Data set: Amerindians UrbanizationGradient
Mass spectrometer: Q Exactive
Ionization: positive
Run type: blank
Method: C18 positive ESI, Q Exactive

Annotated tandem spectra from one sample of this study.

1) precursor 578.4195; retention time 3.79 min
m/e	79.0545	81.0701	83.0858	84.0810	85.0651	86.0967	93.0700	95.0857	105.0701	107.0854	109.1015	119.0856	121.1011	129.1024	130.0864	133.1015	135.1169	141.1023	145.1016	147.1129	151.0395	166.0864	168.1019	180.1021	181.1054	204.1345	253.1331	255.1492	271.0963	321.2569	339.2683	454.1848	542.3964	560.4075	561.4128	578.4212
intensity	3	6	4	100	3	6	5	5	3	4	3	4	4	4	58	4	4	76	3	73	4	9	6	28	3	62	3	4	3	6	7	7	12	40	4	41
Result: Ion C32H56N3O6+, likely [M+H]+ of C32H55N3O6; structure open. Likely class: Steroids and steroid derivatives. Confidence 0.96.
Structure candidates for C32H55N3O6 [M+H]+, most likely first: CC(CCC(=O)NCC(=O)O)C1CCC2C3C(O)CC4CC(NC(CCCCN)C(=O)O)CCC4(C)C3CCC12C (10%); CC(CCC(=O)NCC(=O)O)C1CCC2C3C(O)CC4CC(NCCCCC(N)C(=O)O)CCC4(C)C3CCC12C (6%); CC(CCC(=O)NCC(=O)NC(CCCCN)C(=O)O)C1CCC2C3CC(O)C4CC(O)CCC4(C)C3CCC12C (in silico) (3%); none of these (81%)

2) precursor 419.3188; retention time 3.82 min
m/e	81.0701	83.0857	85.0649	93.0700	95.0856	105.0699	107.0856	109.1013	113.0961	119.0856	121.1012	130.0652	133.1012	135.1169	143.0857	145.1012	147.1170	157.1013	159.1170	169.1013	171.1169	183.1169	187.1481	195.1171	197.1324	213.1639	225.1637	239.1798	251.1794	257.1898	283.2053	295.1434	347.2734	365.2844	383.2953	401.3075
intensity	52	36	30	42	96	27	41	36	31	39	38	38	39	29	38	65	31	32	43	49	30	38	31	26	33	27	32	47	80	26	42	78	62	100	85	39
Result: Peaks explained: 383.2953 C26H39O2+, 365.2844 C26H37O+, 145.1012 C11H13+, 95.0856 C7H11+. Ion formula C26H43O4+; adduct and structure open. Likely class: Steroids and steroid derivatives. Confidence 0.98.

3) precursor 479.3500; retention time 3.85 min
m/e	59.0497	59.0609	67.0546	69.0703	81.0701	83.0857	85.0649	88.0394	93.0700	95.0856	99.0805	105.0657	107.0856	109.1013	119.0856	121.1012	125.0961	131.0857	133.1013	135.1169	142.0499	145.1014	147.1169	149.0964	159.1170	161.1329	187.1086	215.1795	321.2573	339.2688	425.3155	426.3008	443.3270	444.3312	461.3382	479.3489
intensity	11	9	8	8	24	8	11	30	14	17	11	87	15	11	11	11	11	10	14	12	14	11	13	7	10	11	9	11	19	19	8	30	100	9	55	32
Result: Fragments: 461.3382 C27H45N2O4+, 443.3270 C27H43N2O3+, 426.3008 C27H40NO3+, 105.0657 C3H9N2O2+, 88.0394 C3H6NO2+, 81.0701 C6H9+. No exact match. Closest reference: Asn-UDCA, CC(CCC(=O)NC(CC(N)=O)C(=O)O)C1CCC2C3C(O)CC4CC(O)CCC4(C)C3CCC12C ([M+H]+ 507.3429), shifted by -27.9949 (-CO). So [M+H]+ of C27H46N2O5. The formula is firmer than the structure.

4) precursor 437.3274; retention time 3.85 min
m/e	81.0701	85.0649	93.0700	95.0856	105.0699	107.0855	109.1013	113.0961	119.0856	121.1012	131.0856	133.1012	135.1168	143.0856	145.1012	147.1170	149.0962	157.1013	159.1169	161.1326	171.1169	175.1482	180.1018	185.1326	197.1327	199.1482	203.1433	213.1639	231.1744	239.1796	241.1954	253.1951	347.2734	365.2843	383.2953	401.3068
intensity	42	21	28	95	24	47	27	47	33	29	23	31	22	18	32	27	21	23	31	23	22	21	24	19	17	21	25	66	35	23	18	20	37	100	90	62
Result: Ion C26H45O5+, likely [M+H]+ of C26H44O5; structure open. Likely class: Steroids and steroid derivatives. Confidence 0.77.

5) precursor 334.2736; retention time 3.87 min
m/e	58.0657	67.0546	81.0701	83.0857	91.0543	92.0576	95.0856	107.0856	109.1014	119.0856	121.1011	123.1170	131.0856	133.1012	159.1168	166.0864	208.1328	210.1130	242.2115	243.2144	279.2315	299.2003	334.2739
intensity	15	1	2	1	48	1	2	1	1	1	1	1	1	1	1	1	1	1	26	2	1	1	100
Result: Fragments: 242.2115 C14H28NO2+, 91.0543 C7H7+, 58.0657 C3H8N+. Ion C21H36NO2+, likely [M]+ of C21H36NO2; structure open. Likely class: Benzene and substituted derivatives. Confidence 0.98.
Structure candidates for C21H36NO2 [M]+, most likely first: C[N+](C)(CCCCCCCCCCCC(=O)O)Cc1ccccc1 (in silico) (20%); none of these (80%)

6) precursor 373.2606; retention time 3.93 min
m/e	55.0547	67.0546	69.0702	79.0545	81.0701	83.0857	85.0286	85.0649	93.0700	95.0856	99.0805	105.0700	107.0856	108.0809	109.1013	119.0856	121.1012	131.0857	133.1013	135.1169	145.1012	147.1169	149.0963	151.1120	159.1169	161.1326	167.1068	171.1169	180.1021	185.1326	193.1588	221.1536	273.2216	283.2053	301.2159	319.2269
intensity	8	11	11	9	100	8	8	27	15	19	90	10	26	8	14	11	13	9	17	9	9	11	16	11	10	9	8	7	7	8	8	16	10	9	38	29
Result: Peaks explained: 99.0805 C6H11O+, 81.0701 C6H9+. Ion C20H37O6+, likely [M+H]+ of C20H36O6; structure open. Confidence 0.92.

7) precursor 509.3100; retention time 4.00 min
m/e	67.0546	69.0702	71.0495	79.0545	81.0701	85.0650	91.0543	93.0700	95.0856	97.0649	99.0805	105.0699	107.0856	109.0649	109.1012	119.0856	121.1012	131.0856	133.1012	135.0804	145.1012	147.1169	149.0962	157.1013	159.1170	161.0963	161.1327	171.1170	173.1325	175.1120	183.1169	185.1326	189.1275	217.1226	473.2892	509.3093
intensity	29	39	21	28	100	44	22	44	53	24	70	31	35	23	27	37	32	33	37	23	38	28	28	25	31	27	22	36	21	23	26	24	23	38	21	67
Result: Main product ions: 99.0805 C6H11O+, 95.0856 C7H11+, 85.0650 C5H9O+, 81.0701 C6H9+. Ion formula C28H45O8+; adduct and structure open. Confidence 0.92.

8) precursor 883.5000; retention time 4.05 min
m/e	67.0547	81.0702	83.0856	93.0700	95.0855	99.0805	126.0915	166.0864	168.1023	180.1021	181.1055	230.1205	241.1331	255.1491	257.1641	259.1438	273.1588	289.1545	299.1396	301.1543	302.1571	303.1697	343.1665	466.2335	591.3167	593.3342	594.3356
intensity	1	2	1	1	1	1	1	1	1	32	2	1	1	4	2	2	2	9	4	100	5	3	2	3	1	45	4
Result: No confident match or formula.

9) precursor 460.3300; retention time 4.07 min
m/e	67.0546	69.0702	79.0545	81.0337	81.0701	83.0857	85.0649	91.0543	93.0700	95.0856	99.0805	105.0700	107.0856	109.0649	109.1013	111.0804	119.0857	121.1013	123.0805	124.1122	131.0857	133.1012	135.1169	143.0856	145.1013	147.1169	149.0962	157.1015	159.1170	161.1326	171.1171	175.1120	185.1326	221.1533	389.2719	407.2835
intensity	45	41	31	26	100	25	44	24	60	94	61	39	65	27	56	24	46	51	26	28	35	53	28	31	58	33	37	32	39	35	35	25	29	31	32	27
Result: Ion formula C24H46NO7+; adduct and structure open. Confidence 0.99.

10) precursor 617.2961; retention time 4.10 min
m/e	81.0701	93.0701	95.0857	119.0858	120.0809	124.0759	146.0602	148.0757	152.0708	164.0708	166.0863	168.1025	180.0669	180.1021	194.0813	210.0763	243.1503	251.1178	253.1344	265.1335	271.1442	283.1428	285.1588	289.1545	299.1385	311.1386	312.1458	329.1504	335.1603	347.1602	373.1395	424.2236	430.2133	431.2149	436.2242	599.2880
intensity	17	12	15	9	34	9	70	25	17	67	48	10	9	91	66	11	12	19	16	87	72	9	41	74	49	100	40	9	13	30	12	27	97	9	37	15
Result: Peaks explained: 430.2133 C26H28N3O3+, 311.1386 C18H19N2O3+, 265.1335 C17H17N2O+, 180.1021 C10H14NO2+. Ion C34H41N4O7+, likely [M+H]+ of C34H40N4O7; structure open. Confidence 0.95.
Structure candidates for C34H40N4O7 [M+H]+, most likely first: C=CC1=C(C)C(Cc2[nH]c(C3c4[nH]c(Cc5[nH]c(C=O)c(C)c5CC)c(C)c4C(O)C3C(=O)O)c(CCC(=O)O)c2C)NC1=O (in silico) (11%); none of these (89%)

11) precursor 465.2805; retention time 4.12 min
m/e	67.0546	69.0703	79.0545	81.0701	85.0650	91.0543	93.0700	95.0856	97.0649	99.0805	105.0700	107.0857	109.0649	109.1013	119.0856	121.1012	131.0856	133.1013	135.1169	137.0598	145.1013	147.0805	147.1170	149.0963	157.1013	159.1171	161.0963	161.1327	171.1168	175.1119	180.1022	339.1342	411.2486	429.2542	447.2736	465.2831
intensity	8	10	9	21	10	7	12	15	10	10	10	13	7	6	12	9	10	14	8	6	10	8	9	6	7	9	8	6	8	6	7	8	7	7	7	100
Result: Ion C24H42NaO7+, likely [M+Na]+ of C24H42O7; structure open. Another ion of the same compound would help confirm this. Confidence 0.80.

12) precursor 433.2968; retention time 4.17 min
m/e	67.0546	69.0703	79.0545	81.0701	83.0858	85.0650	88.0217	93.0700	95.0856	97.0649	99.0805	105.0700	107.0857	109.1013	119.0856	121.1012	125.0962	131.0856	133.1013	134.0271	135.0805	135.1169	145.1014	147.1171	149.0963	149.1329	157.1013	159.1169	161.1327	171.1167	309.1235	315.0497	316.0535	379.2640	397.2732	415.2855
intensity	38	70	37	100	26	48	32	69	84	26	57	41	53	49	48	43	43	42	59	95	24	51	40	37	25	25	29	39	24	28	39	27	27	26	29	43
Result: Ion formula C26H41O5+; adduct and structure open. Confidence 1.00.

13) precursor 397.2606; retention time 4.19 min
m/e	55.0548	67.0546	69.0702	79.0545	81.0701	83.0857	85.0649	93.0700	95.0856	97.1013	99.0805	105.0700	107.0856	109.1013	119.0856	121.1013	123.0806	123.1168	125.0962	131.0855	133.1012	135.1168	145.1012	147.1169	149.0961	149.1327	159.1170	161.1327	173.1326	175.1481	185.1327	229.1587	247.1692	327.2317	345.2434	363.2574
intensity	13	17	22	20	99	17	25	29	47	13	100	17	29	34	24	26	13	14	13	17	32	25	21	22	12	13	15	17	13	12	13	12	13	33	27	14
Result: Peaks explained: 109.1013 C8H13+, 107.0856 C8H11+, 99.0805 C6H11O+, 95.0856 C7H11+, 93.0700 C7H9+, 81.0701 C6H9+. Ion formula C22H37O6+; adduct and structure open. Confidence 0.97.

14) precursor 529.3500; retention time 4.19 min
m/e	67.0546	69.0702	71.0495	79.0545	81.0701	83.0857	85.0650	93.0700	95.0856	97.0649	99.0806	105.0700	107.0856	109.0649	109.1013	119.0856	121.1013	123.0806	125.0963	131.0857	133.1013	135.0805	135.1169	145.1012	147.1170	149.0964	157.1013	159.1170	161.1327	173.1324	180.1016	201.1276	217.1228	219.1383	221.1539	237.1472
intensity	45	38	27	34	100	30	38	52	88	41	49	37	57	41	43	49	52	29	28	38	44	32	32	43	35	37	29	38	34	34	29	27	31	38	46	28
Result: Level 3: C32H48O6 | [M+H]+ | Alisol C monoacetate or isomer | CC(=O)OC(CC(C)C1=C2CC(O)C3C4(C)CCC(=O)C(C)(C)C4CCC3(C)C2(C)CC1=O)C1OC1(C)C

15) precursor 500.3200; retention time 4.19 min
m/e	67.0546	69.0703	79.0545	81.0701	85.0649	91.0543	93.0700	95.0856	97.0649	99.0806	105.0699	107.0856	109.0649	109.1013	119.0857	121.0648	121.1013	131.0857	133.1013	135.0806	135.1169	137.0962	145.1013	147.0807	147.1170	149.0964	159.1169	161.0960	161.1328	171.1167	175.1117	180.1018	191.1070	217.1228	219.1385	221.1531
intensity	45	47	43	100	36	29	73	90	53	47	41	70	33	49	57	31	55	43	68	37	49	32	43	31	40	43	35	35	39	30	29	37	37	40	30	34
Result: Fragment formulas: 107.0856 C8H11+, 95.0856 C7H11+, 93.0700 C7H9+, 81.0701 C6H9+. Best ion formula, uncertain: C26H46NO8+. Confidence 0.87.

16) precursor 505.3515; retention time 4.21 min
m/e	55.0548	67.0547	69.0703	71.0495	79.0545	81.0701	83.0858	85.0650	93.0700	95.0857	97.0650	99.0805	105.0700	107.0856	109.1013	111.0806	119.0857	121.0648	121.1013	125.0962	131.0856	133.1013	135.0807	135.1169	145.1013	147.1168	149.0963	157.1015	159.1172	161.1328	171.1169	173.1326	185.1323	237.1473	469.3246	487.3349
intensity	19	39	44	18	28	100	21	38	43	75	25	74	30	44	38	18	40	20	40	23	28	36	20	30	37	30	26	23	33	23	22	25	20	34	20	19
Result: Main product ions: 99.0805 C6H11O+, 95.0857 C7H11+, 81.0701 C6H9+. Ion formula C30H49O6+; adduct and structure open. Confidence 1.00.

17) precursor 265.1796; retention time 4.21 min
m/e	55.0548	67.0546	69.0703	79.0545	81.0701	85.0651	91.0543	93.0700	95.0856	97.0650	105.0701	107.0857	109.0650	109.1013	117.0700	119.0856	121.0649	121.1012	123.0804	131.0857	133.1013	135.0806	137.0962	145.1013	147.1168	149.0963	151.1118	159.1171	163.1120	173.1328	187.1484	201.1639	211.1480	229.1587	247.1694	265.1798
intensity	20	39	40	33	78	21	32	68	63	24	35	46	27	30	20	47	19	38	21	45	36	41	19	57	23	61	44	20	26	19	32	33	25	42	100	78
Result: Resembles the [M+H-2H2O]+ spectrum of FA 18:2;O3 (m/z 293.2111); the precursor differs by -C2H4. That gives C16H25O3+. The scaffold is a hypothesis.

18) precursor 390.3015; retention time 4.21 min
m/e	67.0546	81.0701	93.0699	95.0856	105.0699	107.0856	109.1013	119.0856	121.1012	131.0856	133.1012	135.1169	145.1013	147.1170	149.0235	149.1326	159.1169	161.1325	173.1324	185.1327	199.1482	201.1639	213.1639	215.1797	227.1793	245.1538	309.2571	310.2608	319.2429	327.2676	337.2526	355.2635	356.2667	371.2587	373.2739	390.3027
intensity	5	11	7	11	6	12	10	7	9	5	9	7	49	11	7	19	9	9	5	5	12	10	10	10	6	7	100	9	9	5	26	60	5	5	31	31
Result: Ion formula C24H40NO3+; adduct and structure open. Likely class: Steroids and steroid derivatives. Confidence 0.98.
Structure candidates, most likely first: CC(CCC(=O)O)C1CCC2C3=CCC4CCCCC4(C)C3CC(=O)C21C as [M+NH4]+ (in silico) (7%); CC(CCC(=O)O)C1CCC2C3CCC4CC(N)CCC4(C)C3CC(=O)C12C as [M+H]+ (in silico) (3%); none of these (90%)
